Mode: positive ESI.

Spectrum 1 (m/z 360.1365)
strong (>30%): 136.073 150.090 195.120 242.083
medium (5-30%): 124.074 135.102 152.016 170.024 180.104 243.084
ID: C18H21N3O3S, seen as [M+H]+; assigned to rabeprazole, COCCCOc1ccnc(C[S+]([O-])c2nc3ccccc3[nH]2)c1C. RT = 3.4 min.
Structure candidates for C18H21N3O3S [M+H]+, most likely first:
rabeprazole, COCCCOc1ccnc(C[S+]([O-])c2nc3ccccc3[nH]2)c1C 97%
not listed 3%
Peak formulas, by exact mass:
124.074 = C7H10NO+
135.102 = C9H13N+•
136.073 = C8H10NO+
150.090 = C9H12NO+
152.016 = C7H6NOS+
242.083 = C11H16NO3S+ (piece *[S+]([O-])Cc1nccc(OCCCOC)c1C)

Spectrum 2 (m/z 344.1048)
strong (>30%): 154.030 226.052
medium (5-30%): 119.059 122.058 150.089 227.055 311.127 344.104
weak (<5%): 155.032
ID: Likely formula C17H17N3O3S ([M+H]+, ion C17H18N3O3S+). RT = 3.1 min.
Structure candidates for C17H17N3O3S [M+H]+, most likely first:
Cc1c(OCCC(=O)O)ccnc1CSc1nc2ccccc2[nH]1 (in silico) 22%
not listed 78%
Peak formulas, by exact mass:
119.059 = C7H7N2+
122.058 = C7H8NO+
150.089 = C9H12NO+
154.030 = C7H8NOS+
226.052 = C10H12NO3S+
344.104 = precursor

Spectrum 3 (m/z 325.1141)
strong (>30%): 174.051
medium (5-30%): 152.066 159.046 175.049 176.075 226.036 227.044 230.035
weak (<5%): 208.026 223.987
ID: Ion formula C16H18N2NaO4+; adduct and structure open. RT = 0.7 min.
Peak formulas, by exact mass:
152.066 = C6H11NNaO2+
174.051 = C8H9NNaO2+

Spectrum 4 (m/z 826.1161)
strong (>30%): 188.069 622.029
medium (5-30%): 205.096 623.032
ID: Unassigned. RT = 0.8 min

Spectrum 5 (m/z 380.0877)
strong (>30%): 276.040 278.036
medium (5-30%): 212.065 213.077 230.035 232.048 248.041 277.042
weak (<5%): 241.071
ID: Likely formula C18H18ClNO6 ([M+H]+, ion C18H19ClNO6+). RT = 4.2 min.
Structure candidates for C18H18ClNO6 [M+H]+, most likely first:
CCOC(=O)c1c(COCC(=O)O)nc(C)c(O)c1-c1ccccc1Cl (in silico) 15%
not listed 85%
Peak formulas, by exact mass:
213.077 = C13H11NO2+•
230.035 = C13H9ClNO+
248.041 = C10H13ClO5+•
276.040 = C14H11ClNO3+
278.036 = C17H9ClNO+

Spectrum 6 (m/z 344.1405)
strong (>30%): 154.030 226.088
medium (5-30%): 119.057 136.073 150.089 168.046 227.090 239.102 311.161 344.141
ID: [M+H]+ of C18H21N3O2S; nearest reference COCCCOc1ccnc(CSc2nc3ccccc3[nH]2)c1C, or a close isomer. RT = 3.7 min.
Peak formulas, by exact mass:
136.073 = C8H10NO+
150.089 = C9H12NO+
154.030 = C7H8NOS+
168.046 = C8H10NOS+
226.088 = C11H16NO2S+
311.161 = C18H21N3O2+•
344.141 = precursor

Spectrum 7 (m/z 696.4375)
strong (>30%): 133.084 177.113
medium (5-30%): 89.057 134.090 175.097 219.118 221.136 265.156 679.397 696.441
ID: Ion formula C30H66NO16+; adduct and structure open. RT = 3.5 min.
Peak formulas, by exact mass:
133.084 = C6H13O3+
177.113 = C11H15NO+•
221.136 = C10H21O5+
265.156 = C19H21O+

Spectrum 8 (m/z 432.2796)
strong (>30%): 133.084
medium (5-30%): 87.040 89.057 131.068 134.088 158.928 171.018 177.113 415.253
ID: Ion formula C18H42NO10+; adduct and structure open. Another ion of the same compound would help confirm this. RT = 2.9 min.
Peak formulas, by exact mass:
131.068 = C6H11O3+
133.084 = C6H13O3+
177.113 = C11H15NO+•

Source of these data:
Sample origin: Homo sapiens
Mass spectrometer: maXis
Run details: material: plasma
Title: S aureus infection biomarkers
MassIVE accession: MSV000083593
